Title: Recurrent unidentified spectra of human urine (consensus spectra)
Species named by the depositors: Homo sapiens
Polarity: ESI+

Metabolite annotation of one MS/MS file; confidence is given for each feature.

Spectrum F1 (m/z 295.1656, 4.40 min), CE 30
84.0810 26 (C5H10N+)
98.0967 3
107.0494 3
114.1280 8 (C7H16N+)
120.0811 4 (C8H10N+)
121.0286 100 (C7H5O2+)
129.1389 3
130.0865 25 (C6H12NO2+)
130.1229 8 (C7H16NO+)
144.9810 6
148.9912 3
151.0391 3
162.9916 5
167.0018 12
175.1443 95 (C8H19N2O2+)
185.0124 13
204.1020 2
230.9637 11
243.0178 4
248.9743 16
249.1601 3
266.9851 4
277.1552 3
295.1655 53 (precursor)
Call: C15H23N2O4+; most likely C15H22N2O4 as [M+H]+. No structure assigned.

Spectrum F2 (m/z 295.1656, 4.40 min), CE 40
84.0810 23 (C5H10N+)
114.1280 4 (C7H16N+)
121.0287 100 (C7H5O2+)
130.0865 20 (C6H12NO2+)
130.1229 7 (C7H16NO+)
144.9810 2
162.9917 3
167.0018 7
169.0175 2
175.1443 20 (C8H19N2O2+)
185.0124 11
187.0281 2
248.9742 2
Call: C15H23N2O4+; most likely C15H22N2O4 as [M+H]+. No structure assigned.

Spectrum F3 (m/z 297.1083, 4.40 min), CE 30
61.0396 2
81.0336 51 (C5H5O+)
84.0809 3
95.0605 4 (C5H7N2+)
97.0284 3
110.0714 9
125.0234 100 (C6H5O3+)
129.1022 2
137.0709 3
155.0815 5 (C7H11N2O2+)
156.0769 7
166.0723 8
173.0921 52 (C7H13N2O3+)
210.0761 2
212.0500 2
253.0762 8
279.0558 2
297.1084 8 (precursor)
Call: Best ion formula, uncertain: C13H17N2O6+.

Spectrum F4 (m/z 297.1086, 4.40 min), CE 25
61.0396 3
81.0337 75 (C5H5O+)
84.0808 2
95.0606 5 (C5H7N2+)
110.0715 7
125.0235 100 (C6H5O3+)
129.1023 3
137.0710 3
153.0659 3
155.0818 5 (C7H11N2O2+)
156.0771 10
166.0725 9
173.0922 74 (C7H13N2O3+)
178.2277 3
195.0878 2
219.0766 3
233.0671 2
235.1079 2
235.1552 4
250.9705 3
251.0776 2
253.0767 10
253.1185 10 (C12H17N2O4+)
261.0875 3
279.0983 7 (C13H15N2O5+)
279.1462 4
297.1085 52 (precursor)
Call: Best ion formula, uncertain: C13H17N2O6+.

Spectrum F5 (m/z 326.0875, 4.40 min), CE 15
141.0185 2
150.0552 100 (C8H8NO2+)
192.0658 4
234.0796 4
264.0195 4
303.0135 3
326.0874 84 (precursor)
Call: C14H16NO8+; most likely C14H15NO8 as [M+H]+. No structure assigned. Likely class: Organooxygen compounds.

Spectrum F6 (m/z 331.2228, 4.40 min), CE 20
60.0806 4 (C3H10N+)
85.0282 1
100.0755 31 (C5H10NO+)
101.0787 1
144.1017 2 (C7H14NO2+)
154.0497 1
155.0531 1
155.0815 1 (C7H11N2O2+)
155.1177 5 (C8H15N2O+)
170.1175 1
188.1280 7 (C9H18NO3+)
202.1073 12 (C9H16NO4+)
203.1109 1
210.0247 1
226.0025 1
228.0353 1
252.0978 1
267.1338 3
272.1492 11 (C13H22NO5+)
273.1529 1
289.9815 1
307.9916 1
331.2228 100 (precursor)
Call: Ion formula C16H31N2O5+; adduct and structure open.
Structure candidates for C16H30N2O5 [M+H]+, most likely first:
- CCCC(=O)NCCCCC(=O)OC(CC(=O)[O-])C[N+](C)(C)C (in silico): 13%
- something else: 87%

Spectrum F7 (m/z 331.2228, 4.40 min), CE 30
60.0806 10 (C3H10N+)
85.0282 6 (C4H5O2+)
100.0755 100 (C5H10NO+)
101.0595 4
101.0789 3
118.0861 7 (C5H12NO2+)
144.1017 5 (C7H14NO2+)
155.1178 7 (C8H15N2O+)
185.0808 2
188.1279 5 (C9H18NO3+)
202.1073 34 (C9H16NO4+)
203.1107 2
272.1493 4
331.2230 17 (precursor)
Call: Ion formula C16H31N2O5+; adduct and structure open.
Structure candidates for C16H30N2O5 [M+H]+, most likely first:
- CCCC(=O)NCCCCC(=O)OC(CC(=O)[O-])C[N+](C)(C)C (in silico): 13%
- something else: 87%

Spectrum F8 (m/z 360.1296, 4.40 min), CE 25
50.9478 2
58.8912 2
97.0286 4 (C5H5O2+)
104.0857 4
110.0717 19
114.9210 3
116.0346 3
124.0759 4
126.0551 3
141.0186 5 (C6H5O4+)
148.9297 3
151.0393 21 (C8H7O3+)
152.8528 3
166.0866 5 (C9H12NO2+)
174.1131 6 (C8H16NO3+)
178.2279 9
184.0973 100 (C9H14NO3+)
192.9616 4 (C4HO9+)
202.1078 25 (C9H16NO4+)
202.9850 4
203.0224 3
209.0116 3
210.9723 4
230.0664 6 (C9H12NO6+)
244.0821 78 (C10H14NO6+)
257.1408 9
276.9831 3
285.1355 4
290.9968 4
308.9008 4
318.9919 4
342.1188 5 (C15H20NO8+)
360.1295 31 (precursor)
Call: C15H22NO9+; most likely C15H21NO9 as [M+H]+. No structure assigned.

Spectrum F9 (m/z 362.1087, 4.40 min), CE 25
70.0651 2
85.0285 6 (C4H5O2+)
86.0964 3
104.0529 4
111.0443 4 (C6H7O2+)
113.0238 2
125.0598 11 (C7H9O2+)
131.0340 3
141.0183 4
151.0392 20 (C8H7O3+)
151.0623 2
152.0424 4
159.0290 3
169.0497 100 (C8H9O4+)
186.0544 9 (C11H8NO2+)
187.1440 2
195.0405 3
196.0439 4
207.0551 3
212.0671 4
213.0704 4
230.0776 3
231.0806 3
234.0080 7
243.1239 2
252.0183 9
260.0044 2
281.9946 2
290.0491 3
291.0469 3
301.9847 2
315.9810 8
333.9916 3
Call: C14H20NO10+; most likely C14H16O10 as [M+NH4]+. No structure assigned.

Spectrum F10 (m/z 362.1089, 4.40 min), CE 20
85.0285 4
125.0599 5 (C7H9O2+)
141.0185 4 (C6H5O4+)
151.0394 11 (C8H7O3+)
159.0294 3
169.0499 100 (C8H9O4+)
178.2293 2
186.0528 8
189.0439 5
199.0219 4
201.1230 2
207.0544 8
252.0189 2
315.9810 6
333.9917 5
Call: C14H20NO10+; most likely C14H16O10 as [M+NH4]+. No structure assigned.

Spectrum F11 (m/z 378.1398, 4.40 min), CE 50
55.0180 100 (C3H3O+)
57.0336 5 (C3H5O+)
57.0699 7 (C4H9+)
67.0542 6 (C5H7+)
69.0335 8 (C4H5O+)
70.0287 9 (C3H4NO+)
70.0650 8 (C4H8N+)
71.0128 6 (C3H3O2+)
72.0444 11 (C3H6NO+)
73.0284 9 (C3H5O2+)
84.0443 6 (C4H6NO+)
84.0807 5 (C5H10N+)
85.0286 56 (C4H5O2+)
85.0647 8 (C5H9O+)
90.0551 29 (C3H8NO2+)
95.0126 11 (C5H3O2+)
95.0490 8 (C6H7O+)
96.0443 5 (C5H6NO+)
97.0284 13 (C5H5O2+)
98.0236 5 (C4H4NO2+)
113.0231 8 (C5H5O3+)
113.0595 6 (C6H9O2+)
116.0340 10 (C4H6NO3+)
124.0759 28 (C7H10NO+)
131.0337 5 (C5H7O4+)
139.0388 13 (C7H7O3+)
141.0183 58 (C6H5O4+)
142.0862 20 (C7H12NO2+)
151.0389 8 (C8H7O3+)
159.0285 5 (C6H7O5+)
184.0967 16 (C9H14NO3+)
195.0288 22 (C9H7O5+)
196.9897 6
202.0864 61 (C12H12NO2+)
202.1073 10 (C9H16NO4+)
208.9531 5
Call: Ion formula C15H24NO10+; adduct and structure open.

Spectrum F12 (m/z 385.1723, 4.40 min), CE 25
70.0654 48 (C4H8N+)
114.0662 3
116.0709 8 (C5H10NO2+)
127.0503 2
155.0815 2
173.0559 3
213.1236 100 (C10H17N2O3+)
224.1032 24 (C10H14N3O3+)
235.0504 3
237.0664 5 (C14H9N2O2+)
252.0981 8 (C11H14N3O4+)
267.0039 2
270.1087 9 (C11H16N3O5+)
285.0146 6
309.0146 2
310.0824 3
327.0247 2
Call: C16H25N4O7+; most likely C16H24N4O7 as [M+H]+. No structure assigned. Likely class: Polypeptides.
Structure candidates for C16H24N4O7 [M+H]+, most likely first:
- NC(CC(=O)O)C(=O)NCC(=O)N1CCCC1C(=O)N1CCCC1C(=O)O (in silico): 19%
- something else: 81%

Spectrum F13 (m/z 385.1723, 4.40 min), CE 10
70.0653 4 (C4H8N+)
213.1235 57 (C10H17N2O3+)
224.1032 6 (C10H14N3O3+)
237.0660 2
252.0980 13 (C11H14N3O4+)
270.1087 20 (C11H16N3O5+)
270.1452 2
310.0825 2
367.1612 32 (C16H23N4O6+)
385.1715 100 (precursor)
Call: C16H25N4O7+; most likely C16H24N4O7 as [M+H]+. No structure assigned. Likely class: Polypeptides.
Structure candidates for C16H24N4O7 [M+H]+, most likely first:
- NC(CC(=O)O)C(=O)NCC(=O)N1CCCC1C(=O)N1CCCC1C(=O)O (in silico): 19%
- something else: 81%

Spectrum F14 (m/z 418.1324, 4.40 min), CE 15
156.0770 4
242.1001 71 (C9H17NNaO5+)
418.1324 100 (precursor)
Call: Ion formula C15H25NNaO11+; adduct and structure open.
Structure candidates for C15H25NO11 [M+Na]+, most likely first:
- GPL-25 terminal disaccharide, COC1C(OC2C(C(=O)O)OC(O)C(O)C2O)OC(C)C(NC(C)=O)C1O: 9%
- CC(=O)NC1C(C)OC(CO)C(O)C1OC1OC(C(=O)O)C(O)C(O)C1O: 7%
- something else: 84%

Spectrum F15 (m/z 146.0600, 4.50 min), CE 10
99.0439 1
118.0652 20 (C8H8N+)
127.0391 1
146.0602 100 (precursor)
Call: Ion formula C9H8NO+; adduct and structure open.

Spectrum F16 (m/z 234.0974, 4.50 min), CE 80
53.0385 6 (C4H5+)
55.0180 100 (C3H3O+)
55.0544 23 (C4H7+)
55.9344 9
56.0133 50 (C2H2NO+)
56.9649 39
60.0444 8 (C2H6NO+)
63.9424 4
65.0385 7 (C5H5+)
68.0495 5 (C4H6N+)
70.0289 94 (C3H4NO+)
70.0651 7 (C4H8N+)
71.0492 4
72.0443 8 (C3H6NO+)
72.0808 7 (C4H10N+)
72.9371 10
73.0649 4 (C4H9O+)
79.0543 5 (C6H7+)
80.0494 7 (C5H6N+)
82.0650 5 (C5H8N+)
84.9596 4
90.9477 10
91.0541 9 (C7H7+)
92.0496 4
95.0491 8 (C6H7O+)
95.0603 4
98.0235 4
98.0600 6 (C5H8NO+)
106.0651 4 (C7H8N+)
110.0601 7 (C6H8NO+)
112.0394 31 (C5H6NO2+)
115.0542 5
116.9664 12
117.0571 5
120.0445 11 (C7H6NO+)
178.2260 8
Call: C9H16NO6+; most likely C9H15NO6 as [M+H]+. No structure assigned.
Structure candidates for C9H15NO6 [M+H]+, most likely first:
- CC(C)(C(=O)O)C(O)C(=O)NCCC(=O)O: 32%
- something else: 68%

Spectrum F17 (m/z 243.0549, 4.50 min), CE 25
141.0535 2
167.0566 10 (C6H7N4O2+)
179.0566 18 (C7H7N4O2+)
180.0644 100 (C7H8N4O2+•)
197.0671 10 (C7H9N4O3+)
200.9848 2
213.0443 8 (C7H9N4O2S+)
243.0553 3 (precursor)
Call: Best ion formula, uncertain: C8H11N4O3S+.

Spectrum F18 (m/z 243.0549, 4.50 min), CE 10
156.1022 2
167.0566 2 (C6H7N4O2+)
179.0566 1
180.0644 54 (C7H8N4O2+•)
197.0671 10 (C7H9N4O3+)
213.0443 23 (C7H9N4O2S+)
225.0443 3 (C8H9N4O2S+)
243.0549 100 (precursor)
Call: Best ion formula, uncertain: C8H11N4O3S+.
